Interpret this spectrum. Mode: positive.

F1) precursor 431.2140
86.0966 8 C5H12N+
129.1023 5 C6H13N2O+
144.0653 4 C6H10NO3+
158.0450 4 C6H8NO4+
175.1189 9 C6H15N4O2+
189.0870 8 C7H13N2O4+
203.1026 8 C8H15N2O4+
215.1391 100 C10H19N2O3+
245.1131 18 C10H17N2O5+
332.1572 18 C14H24N2O7+•
Likely formula C18H30N4O8 ([M+H]+, ion C18H31N4O8+). Elutes at 1.1 min.

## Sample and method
Sample origin: Bacillus subtilis
Instrument: Q Exactive
Dataset: Bacillus-Fungus interaction IV
Tags: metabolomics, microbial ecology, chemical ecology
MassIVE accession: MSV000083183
